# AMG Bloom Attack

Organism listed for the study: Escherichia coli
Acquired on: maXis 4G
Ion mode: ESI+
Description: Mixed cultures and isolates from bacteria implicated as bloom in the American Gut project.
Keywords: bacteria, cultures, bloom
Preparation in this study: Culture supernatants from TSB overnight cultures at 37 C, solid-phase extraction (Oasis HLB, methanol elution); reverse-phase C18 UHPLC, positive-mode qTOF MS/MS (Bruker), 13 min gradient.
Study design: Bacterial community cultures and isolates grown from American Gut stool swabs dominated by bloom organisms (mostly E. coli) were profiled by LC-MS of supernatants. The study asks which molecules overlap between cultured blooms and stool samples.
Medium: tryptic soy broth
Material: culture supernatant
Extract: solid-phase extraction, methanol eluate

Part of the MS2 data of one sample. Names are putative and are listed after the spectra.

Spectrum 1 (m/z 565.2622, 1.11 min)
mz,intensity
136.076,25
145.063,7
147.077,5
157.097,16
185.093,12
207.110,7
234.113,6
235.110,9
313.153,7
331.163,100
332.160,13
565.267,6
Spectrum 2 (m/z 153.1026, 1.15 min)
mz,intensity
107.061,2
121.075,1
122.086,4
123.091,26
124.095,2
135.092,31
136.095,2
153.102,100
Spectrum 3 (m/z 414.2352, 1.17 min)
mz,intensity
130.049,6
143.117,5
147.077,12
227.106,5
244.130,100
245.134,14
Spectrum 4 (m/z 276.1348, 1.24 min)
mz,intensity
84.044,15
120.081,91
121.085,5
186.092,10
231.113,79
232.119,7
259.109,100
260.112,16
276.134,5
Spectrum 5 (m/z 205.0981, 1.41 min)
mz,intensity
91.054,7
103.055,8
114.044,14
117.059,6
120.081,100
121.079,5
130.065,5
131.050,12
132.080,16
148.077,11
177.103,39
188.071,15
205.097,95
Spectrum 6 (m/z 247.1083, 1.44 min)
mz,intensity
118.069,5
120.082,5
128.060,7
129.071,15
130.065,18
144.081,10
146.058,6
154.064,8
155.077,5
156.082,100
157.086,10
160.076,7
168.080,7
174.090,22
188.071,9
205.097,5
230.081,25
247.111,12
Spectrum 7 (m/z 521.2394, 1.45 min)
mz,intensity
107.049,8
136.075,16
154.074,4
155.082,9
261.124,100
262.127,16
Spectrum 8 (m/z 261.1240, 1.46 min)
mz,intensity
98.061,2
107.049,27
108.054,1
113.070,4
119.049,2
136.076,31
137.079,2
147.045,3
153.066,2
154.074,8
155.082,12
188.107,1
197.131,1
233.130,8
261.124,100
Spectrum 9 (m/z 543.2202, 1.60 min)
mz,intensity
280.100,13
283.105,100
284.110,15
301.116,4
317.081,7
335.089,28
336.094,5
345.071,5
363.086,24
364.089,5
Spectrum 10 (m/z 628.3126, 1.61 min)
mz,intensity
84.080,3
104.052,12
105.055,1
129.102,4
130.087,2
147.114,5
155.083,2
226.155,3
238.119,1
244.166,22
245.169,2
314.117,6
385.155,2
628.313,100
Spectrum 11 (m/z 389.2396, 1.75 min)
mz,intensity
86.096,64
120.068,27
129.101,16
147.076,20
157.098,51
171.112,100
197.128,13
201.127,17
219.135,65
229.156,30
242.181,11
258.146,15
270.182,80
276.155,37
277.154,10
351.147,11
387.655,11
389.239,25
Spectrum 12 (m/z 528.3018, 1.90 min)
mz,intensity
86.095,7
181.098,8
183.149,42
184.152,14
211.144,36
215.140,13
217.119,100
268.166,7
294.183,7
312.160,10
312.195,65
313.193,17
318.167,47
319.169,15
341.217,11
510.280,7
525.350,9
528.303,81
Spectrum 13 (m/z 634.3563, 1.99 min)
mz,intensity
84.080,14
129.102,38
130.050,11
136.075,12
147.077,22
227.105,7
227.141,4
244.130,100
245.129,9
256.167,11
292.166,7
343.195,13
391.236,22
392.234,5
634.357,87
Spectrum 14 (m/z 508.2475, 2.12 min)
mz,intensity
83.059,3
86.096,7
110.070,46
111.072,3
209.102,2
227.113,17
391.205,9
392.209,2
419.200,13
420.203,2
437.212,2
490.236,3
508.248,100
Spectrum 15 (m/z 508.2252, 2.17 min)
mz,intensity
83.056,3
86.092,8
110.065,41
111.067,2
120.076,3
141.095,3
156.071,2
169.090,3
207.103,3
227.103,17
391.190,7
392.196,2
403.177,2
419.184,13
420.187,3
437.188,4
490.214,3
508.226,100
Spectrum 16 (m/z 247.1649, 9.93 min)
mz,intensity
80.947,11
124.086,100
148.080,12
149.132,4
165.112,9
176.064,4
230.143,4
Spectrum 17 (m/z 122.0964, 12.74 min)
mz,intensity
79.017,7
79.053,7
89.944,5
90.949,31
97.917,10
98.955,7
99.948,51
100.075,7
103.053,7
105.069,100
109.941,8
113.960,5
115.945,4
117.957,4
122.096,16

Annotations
1 (565.2622): Likely formula C25H36N6O9 ([M+H]+, ion C25H37N6O9+). Likely class: Polypeptides.
Chance of each structure for C25H36N6O9 [M+H]+: 0.10 CC(N)C(=O)NC(Cc1ccc(O)cc1)C(=O)N1CCCC1C(=O)NC(CO)C(=O)NCC(=O)NC(C)C(=O)O (in silico); 0.03 CC(NC(=O)CNC(=O)C(CO)NC(=O)C1CCCN1C(=O)C(C)NC(=O)C(N)Cc1ccc(O)cc1)C(=O)O (in silico); 0.87 other
Fragment ions: 332.160 C17H22N3O4+; 313.153 C18H21N2O3+; 235.110 C17H15O+; 234.113 C13H16NO3+; 185.093 C8H13N2O3+; 157.097 C7H13N2O2+; 147.077 C5H11N2O3+; 136.076 C8H10NO+
2 (153.1026): Likely formula C8H12N2O ([M+H]+, ion C8H13N2O+). (p = 0.97).
Chance of each structure for C8H12N2O [M+H]+: 0.30 2-(3,6-dimethylpyrazin-2-yl)ethanol, Cc1cnc(C)c(CCO)n1; 0.07 2-(5,6-dimethylpyrazin-2-yl)ethanol, Cc1ncc(CCO)nc1C; 0.06 Cc1cnc(CCO)c(C)n1 (in silico); 0.57 other
Fragment ions: 153.102 precursor; 135.092 C8H11N2+; 123.091 C7H11N2+; 121.075 C7H9N2+; 107.061 C6H7N2+
3 (414.2352): Likely formula C18H31N5O6 ([M+H]+, ion C18H32N5O6+). (p = 0.99).
Chance of each structure for C18H31N5O6 [M+H]+: 0.11 CCC(C)C(NC(=O)CN)C(=O)N1CCCC1C(=O)NC(CCC(N)=O)C(=O)O (in silico); 0.05 CC(C)CC(NC(=O)CN)C(=O)N1CCCC1C(=O)NC(CCC(N)=O)C(=O)O (in silico); 0.84 other
Fragment ions: 244.130 C10H18N3O4+; 227.106 C15H15O2+; 147.077 C5H11N2O3+; 143.117 C7H15N2O+; 130.049 C5H8NO3+
4 (276.1348): Ion formula C14H18N3O3+; adduct and structure open.
Chance of each structure for C14H17N3O3 [M+H]+: 0.30 Cyclo(S-Phe-S-Gln), NC(=O)CCC1NC(=O)C(Cc2ccccc2)NC1=O; 0.70 other
Fragment ions: 276.134 precursor; 259.109 C14H15N2O3+; 231.113 C13H15N2O2+; 186.092 C12H12NO+; 120.081 C8H10N+; 84.044 C4H6NO+
5 (205.0981): Ion formula C11H13N2O2+; adduct and structure open. Possibly formed in the source.
Fragment ions: 205.097 precursor; 188.071 C11H10NO2+; 177.103 C10H13N2O+; 148.077 C9H10NO+; 132.080 C9H10N+; 131.050 C9H7O+; 130.065 C9H8N+; 120.081 C8H10N+; 103.055 C8H7+; 91.054 C7H7+
6 (247.1083): Likely formula C13H14N2O3 ([M+H]+, ion C13H15N2O3+).
Chance of each structure for C13H14N2O3 [M+H]+: 0.50 O=C(O)C1Cc2c([nH]c3ccccc23)C(CO)N1; 0.04 O=C(O)C1Cc2c([nH]c3ccccc23)CN1CO; 0.03 N-Acetyltryptophan, CC(=O)NC(Cc1c[nH]c2ccccc12)C(=O)O; 0.43 other
Fragment ions: 230.081 C13H12NO3+; 205.097 C11H13N2O2+; 188.071 C11H10NO2+; 174.090 C11H12NO+; 168.080 C12H10N+; 160.076 C10H10NO+; 156.082 C11H10N+; 154.064 C11H8N+; 144.081 C10H10N+; 130.065 C9H8N+; 129.071 C10H9+; 120.082 C8H10N+
7 (521.2394): Ion formula C28H33N4O6+; adduct and structure open. Likely class: Carboxylic acids and derivatives. (p = 1.00).
Fragment ions: 155.082 C7H11N2O2+; 136.075 C8H10NO+; 107.049 C7H7O+
8 (261.1240): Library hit: cyclo(tyrosyl-prolyl); C14H16N2O3; [M+H]+; O=C1C(Cc2ccc(O)cc2)N=C(O)C2CCCN12.
Fragment ions: 261.124 precursor; 233.130 C13H17N2O2+; 188.107 C12H14NO+; 155.082 C7H11N2O2+; 153.066 C7H9N2O2+; 147.045 C9H7O2+; 136.076 C8H10NO+ tyrosine immonium; 119.049 C8H7O+; 113.070 C5H9N2O+; 107.049 C7H7O+ hydroxybenzyl; 98.061 C5H8NO+
9 (543.2202): Ion formula C28H32N4NaO6+; adduct and structure open.
Fragment ions: 317.081 C20H13O4+
10 (628.3126): Likely formula C27H45N7O8S ([M+H]+, ion C27H46N7O8S+). Likely class: Polypeptides.
Chance of each structure for C27H45N7O8S [M+H]+: 0.20 CSCCC(NC(=O)C(C)NC(=O)C1CCC(=O)N1)C(=O)NC(C)C(=O)N1CCCC1C(=O)NC(CCCCN)C(=O)O (in silico); 0.80 other
Fragment ions: 628.313 precursor; 385.155 C16H25N4O5S+; 244.166 C11H22N3O3+; 226.155 C11H20N3O2+; 147.114 C6H15N2O2+; 130.087 C6H12NO2+; 129.102 C6H13N2O+; 104.052 C4H10NS+; 84.080 C5H10N+
11 (389.2396): Likely formula C17H32N4O6 ([M+H]+, ion C17H33N4O6+). Likely class: Polypeptides. (p = 0.92).
Fragment ions: 389.239 precursor; 277.154 C15H21N2O3+; 276.155 C11H22N3O5+; 270.182 C13H24N3O3+; 219.135 C9H19N2O4+; 201.127 C14H17O+; 197.128 C10H17N2O2+; 171.112 C8H15N2O2+; 157.098 C7H13N2O2+; 147.076 C5H11N2O3+; 129.101 C6H13N2O+; 86.096 C5H12N+
12 (528.3018): Likely formula C24H41N5O8 ([M+H]+, ion C24H42N5O8+). (p = 0.95).
Chance of each structure for C24H41N5O8 [M+H]+: 0.08 CCC(C)C(NC(=O)C1CCCN1)C(=O)NC(C(=O)N1CCCC1C(=O)NC(C(=O)O)C(C)O)C(C)O (in silico); 0.05 CC(C)CC(NC(=O)C1CCCN1)C(=O)NC(C(=O)N1CCCC1C(=O)NC(C(=O)O)C(C)O)C(C)O (in silico); 0.87 other
Fragment ions: 528.303 precursor; 313.193 C12H29N2O7+; 294.183 C15H24N3O3+; 268.166 C13H22N3O3+; 217.119 C9H17N2O4+; 211.144 C11H19N2O2+; 183.149 C10H19N2O+; 181.098 C9H13N2O2+; 86.095 C5H12N+
13 (634.3563): Likely formula C30H47N7O8 ([M+H]+, ion C30H48N7O8+). (p = 0.98).
Chance of each structure for C30H47N7O8 [M+H]+: 0.21 CC(C)C(NC(=O)C(CCCCN)NC(=O)C(N)Cc1ccc(O)cc1)C(=O)N1CCCC1C(=O)NC(CCC(N)=O)C(=O)O (in silico); 0.04 CC(C)C(NC(=O)C(Cc1ccc(O)cc1)NC(=O)C(N)CCCCN)C(=O)N1CCCC1C(=O)NC(CCC(N)=O)C(=O)O (in silico); 0.75 other
Fragment ions: 634.357 precursor; 245.129 C14H17N2O2+; 227.141 C16H19O+; 147.077 C5H11N2O3+; 136.075 C8H10NO+; 130.050 C5H8NO3+; 129.102 C6H13N2O+; 84.080 C5H10N+
14 (508.2475): Likely formula C22H33N7O7 ([M+H]+, ion C22H34N7O7+). (p = 0.93).
Chance of each structure for C22H33N7O7 [M+H]+: 0.21 CCC(C)C(NC(=O)CNC(=O)C1CCC(=O)N1)C(=O)NC(Cc1cnc[nH]1)C(=O)NC(C)C(=O)O (in silico); 0.79 other
Fragment ions: 508.248 precursor; 490.236 C22H32N7O6+; 437.212 C19H29N6O6+; 419.200 C19H27N6O5+; 110.070 C5H8N3+; 86.096 C5H12N+; 83.059 C4H7N2+
15 (508.2252): Formula C26H27F2N7O2 ([M+H]+), rings plus double bonds: 16. No structure assigned.
Fragment ions: 508.226 precursor; 490.214 C26H26F2N7O+; 169.090 C4H11F2N4O+; 120.076 C3H10N3O2+
16 (247.1649): Ion formula C12H19N6+; adduct and structure open.
Fragment ions: 165.112 C8H13N4+; 124.086 C6H10N3+
17 (122.0964): Ion formula C8H12N+; adduct and structure open. Likely class: Benzene and substituted derivatives. (p = 0.98).
Fragment ions: 122.096 precursor; 105.069 C8H9+; 79.053 C6H7+
